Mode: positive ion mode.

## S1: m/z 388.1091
strong (>30%): 71.0132 [C3H3O2+] 85.0287 [C4H5O2+] 97.0286 [C5H5O2+]
medium (5-30%): 73.0288 [C3H5O2+] 101.0236 [C4H5O3+] 103.0392 [C4H7O3+] 113.0237 [C5H5O3+] 127.0392 [C6H7O3+] 131.0342 [C5H7O4+] 139.0391 [C7H7O3+] 141.0185 [C6H5O4+] 149.0448 [C5H9O5+] 159.0290 [C6H7O5+] 177.0398 [C6H9O6+] 183.0291 [C8H7O5+] 219.0503 [C8H11O7+] 335.0621 [C12H15O11+ (2 H2O + NH3 lost)]
weak (<5%): 75.0268 99.0077 105.0372 201.0397 [C8H9O6+] 289.0551 [C11H13O9+ (CH9NO4 lost)]
What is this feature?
Ion formula C12H22NO13+; adduct and structure open. RT = 3.9 min

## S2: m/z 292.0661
strong (>30%): 95.0493 [C6H7O+] 122.0602 [C7H8NO+] 152.0345 [C7H6NO3+] 166.0502 [C8H8NO3+] 194.0451 [C9H8NO4+ (CH6O5 lost)] 210.0401 [C9H8NO5+ (CH6O4 lost)] 212.0557 [C9H10NO5+ (CH4O4 lost)] 274.0560 [C10H12NO8+ (H2O lost)]
medium (5-30%): 70.0291 [C3H4NO+] 81.0338 [C5H5O+] 88.0395 [C3H6NO2+] 96.0445 [C5H6NO+] 97.0285 [C5H5O2+] 120.0446 [C7H6NO+] 122.0237 [C6H4NO2+] 124.0395 [C6H6NO2+] 148.0396 [C8H6NO2+] 164.0345 [C8H6NO3+] 186.0400 [C7H8NO5+] 228.0509 [C9H10NO6+ (CH2O2 + H2O lost)] 246.0613 [C9H12NO7+ (CH2O2 lost)] 292.0672 [precursor]
Which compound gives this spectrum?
Formula only (level 4): ion C10H14NO9+; adduct uncertain. RT = 3.9 min

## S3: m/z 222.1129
strong (>30%): 91.0544 [C7H7+] 119.0493 [C8H7O+] 135.0442 [C8H7O2+ (C4H9NO lost)] 178.1229 [C11H16NO+ (CO2 lost)] 222.1129 [precursor]
medium (5-30%): 107.0492 [C7H7O+] 118.0415 [C8H6O+•] 163.0393 [C9H7O3+ (C3H9N lost)]
weak (<5%): 79.0545 88.0759 [C4H10NO+] 121.0651 [C8H9O+] 148.0758 176.0703 176.1069 [C11H14NO+ (CH2O2 lost)] 194.1178 204.0662 204.1017
Best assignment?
Ion formula C12H16NO3+; adduct and structure open. RT = 3.9 min

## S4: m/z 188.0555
strong (>30%): 114.0551 [C5H8NO2+ (C2H2O3 lost)] 142.0501 [C6H8NO3+ (CH2O2 lost)]
medium (5-30%): 84.0447 [C4H6NO+] 102.0551 [C4H8NO2+ (C3H2O3 lost)] 128.0707 146.0814 170.0451 [C7H8NO4+ (H2O lost)]
weak (<5%): 81.0337 87.0078 [C3H3O3+] 87.0442 [C4H7O2+] 100.0395 100.0758 101.0599 124.0394 142.0863 142.1227 152.0343
What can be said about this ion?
Ion formula C7H10NO5+; adduct and structure open. Likely class: Carboxylic acids and derivatives. RT = 4.0 min.
Chance of each structure for C7H9NO5 [M+H]+: Macpca, O=C(O)CC(=O)NC1(C(=O)O)CC1: 0.22; something else: 0.78

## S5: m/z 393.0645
strong (>30%): 375.0541 [C12H16NaO12+ (H2O lost)] 393.0648 [precursor]
medium (5-30%): 119.0106 [C5H4NaO2+] 199.0216 [C6H8NaO6+] 217.0324 [C6H10NaO7+]
weak (<5%): 333.0437 357.0433
What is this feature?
Ion formula C12H18NaO13+; adduct and structure open. RT = 4.0 min

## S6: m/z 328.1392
strong (>30%): 91.0543 [C7H7+] 120.0809 [C8H10N+] 192.1022 [C11H14NO2+] 246.1127 [C14H16NO3+ (CH6O4 lost)] 264.1233 [C14H18NO4+ (CH2O2 + H2O lost)] 292.0674 292.1180 [C15H18NO5+ (2 H2O lost)] 310.1282 [C15H20NO6+ (H2O lost)]
medium (5-30%): 81.0338 [C5H5O+] 97.0285 [C5H5O2+] 103.0543 [C8H7+] 114.0916 [C6H12NO+] 132.0810 [C9H10N+] 135.0275 144.0810 [C10H10N+] 146.0967 [C10H12N+] 162.0917 [C10H12NO+] 166.0865 [C9H12NO2+] 174.0916 [C11H12NO+] 186.0918 [C12H12NO+] 232.0975 [C13H14NO3+ (C2H8O4 lost)] 244.0972 [C14H14NO3+ (CH8O4 lost)]
Identity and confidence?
Ion C15H22NO7+, likely [M+H]+ of C15H21NO7; structure open. Likely class: Carboxylic acids and derivatives. RT = 3.9 min.
Chance of each structure for C15H21NO7 [M+H]+: O=CC(NC(Cc1ccccc1)C(=O)O)C(O)C(O)C(O)CO: 0.49; NC(Cc1ccccc1)C(=O)OC(C=O)C(O)C(O)C(O)CO: 0.03; something else: 0.48

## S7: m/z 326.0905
strong (>30%): 81.0338 [C5H5O+] 133.0319 [C5H9O2S+] 290.0692 [C11H16NO6S+ (2 H2O lost)]
medium (5-30%): 75.0266 [C3H7S+] 87.0266 [C4H7S+] 97.0286 [C5H5O2+] 104.0530 [C4H10NS+] 125.0234 [C6H5O3+] 134.0602 [C8H8NO+] 141.0184 [C6H5O4+] 150.0585 [C5H12NO2S+] 178.0503 [C9H8NO3+] 214.0711 [C9H12NO5+] 226.0536 [C10H12NO3S+] 234.0609 [C8H12NO7+ (C3H8OS lost)] 244.0640 [C10H14NO4S+ (CH6O4 lost)] 262.0746 [C10H16NO5S+ (CH2O2 + H2O lost)] 272.0589 [C11H14NO5S+ (3 H2O lost)] 280.0849 [C10H18NO6S+ (CH2O2 lost)] 308.0795 [C11H18NO7S+ (H2O lost)] 326.0905 [precursor]
weak (<5%): 88.0394 [C3H6NO2+]
What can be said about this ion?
Ion C11H20NO8S+, likely [M+H]+ of C11H19NO8S; structure open. Likely class: Carboxylic acids and derivatives. RT = 3.9 min.
Chance of each structure for C11H19NO8S [M+H]+: CSCCC(NC(=O)C1OC(O)C(O)C(O)C1O)C(=O)O (in silico): 0.17; something else: 0.83

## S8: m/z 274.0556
strong (>30%): 95.0493 [C6H7O+] 122.0603 [C7H8NO+] 152.0345 [C7H6NO3+] 166.0503 [C8H8NO3+] 194.0452 [C9H8NO4+ (CH4O4 lost)] 210.0401 [C9H8NO5+ (CH2O2 + H2O lost)] 212.0557 [C9H10NO5+ (CH2O3 lost)]
medium (5-30%): 80.0498 [C5H6N+] 81.0338 [C5H5O+] 88.0395 [C3H6NO2+] 96.0446 [C5H6NO+] 97.0287 [C5H5O2+] 120.0446 [C7H6NO+] 122.0237 [C6H4NO2+] 124.0393 [C6H6NO2+] 148.0396 [C8H6NO2+] 150.0551 [C8H8NO2+] 156.1388 164.0347 [C8H6NO3+] 196.0608 [C9H10NO4+ (CH2O4 lost)] 208.0607 274.0562 [precursor]
Which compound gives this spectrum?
Tentative composition C10H12NO8+. RT = 3.9 min

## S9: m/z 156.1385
strong (>30%): 70.0656 [C4H8N+ (C5H10O lost)] 100.0759 [C5H10NO+ (C4H8 lost)] 156.1387 [precursor]
medium (5-30%): 72.0812 [C4H10N+ (C5H8O lost)] 82.0654 [C5H8N+ (C4H10O lost)] 86.0603 [C4H8NO+ (C5H10 lost)] 86.0966 [C5H12N+ (C4H6O lost)] 96.0810 [C6H10N+ (C3H8O lost)] 110.0605 114.0916 [C6H12NO+ (C3H6 lost)] 128.0708 128.1072 [C7H14NO+ (C2H4 lost)] 128.1435 [C8H18N+ (CO lost)] 138.1279 [C9H16N+ (H2O lost)]
weak (<5%): 71.0496 [C4H7O+ (C5H11N lost)] 71.0733 84.0446 [C4H6NO+ (C5H12 lost)] 84.0811 [C5H10N+ (C4H8O lost)] 85.0888 110.0968 [C7H12N+ (C2H6O lost)] 114.0553 138.0917
What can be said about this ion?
Ion formula C9H18NO+; adduct and structure open. RT = 3.9 min

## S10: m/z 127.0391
strong (>30%): 81.0337 [C5H5O+ (CH2O2 lost)] 109.0286 [C6H5O2+ (H2O lost)] 127.0392 [precursor]
medium (5-30%): 71.0495 [C4H7O+ (C2O2 lost)] 85.0286 [C4H5O2+ (C2H2O lost)] 99.0442 [C5H7O2+ (CO lost)]
weak (<5%): 83.0128 [C4H3O2+ (C2H4O lost)] 83.0494 84.9922 [C3HO3+ (C3H6 lost)] 97.0285 110.0238
Annotation?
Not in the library, but it fragments like a known compound (Cc1cc(O)c(C)o1) offset by +13.9793 = +O -H2. Ion C6H7O3+, neutral C6H6O3. Suggests CH2 oxidized to a carbonyl. The link is tentative. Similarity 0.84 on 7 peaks. RT = 4.0 min

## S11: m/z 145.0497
strong (>30%): 99.0442 [C5H7O2+ (CH2O2 lost)]
medium (5-30%): 71.0495 [C4H7O+ (C2H2O3 lost)] 81.0338 [C5H5O+ (CH2O2 + H2O lost)] 85.0286 [C4H5O2+ (C2H4O2 lost)] 127.0391 [C6H7O3+ (H2O lost)] 145.0498 [precursor]
Which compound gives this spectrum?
Ion formula C6H9O4+; adduct and structure open. RT = 4.0 min

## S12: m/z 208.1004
strong (>30%): 86.9901 [C3H3OS+] 87.0807 [C5H11O+] 105.0006 [C3H5O2S+] 121.0650 [C8H9O+ (H9NO2S lost)] 191.0739 [C8H15O3S+ (NH3 lost)] 208.0974
medium (5-30%): 81.0338 [C5H5O+] 82.0371 93.0700 [C7H9+] 110.0319 119.0527 [C5H11OS+ (C3H7NO2 lost)] 134.0603 134.0965 148.0758 162.0915 180.1021 190.0864 190.1071
weak (<5%): 88.0758 [C4H10NO+] 91.0542 [C7H7+] 95.0494 [C6H7O+] 128.0423
Annotation?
Ion formula C8H18NO3S+; adduct and structure open. Likely class: Carboxylic acids and derivatives. RT = 3.9 min

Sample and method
Species: Solanum lycopersicum
Acquired on: Q Exactive
Material: Core
Method: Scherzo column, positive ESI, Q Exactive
Extract: methanol-water (1:1)
Data set: Tomato Endophyte Positive Mode
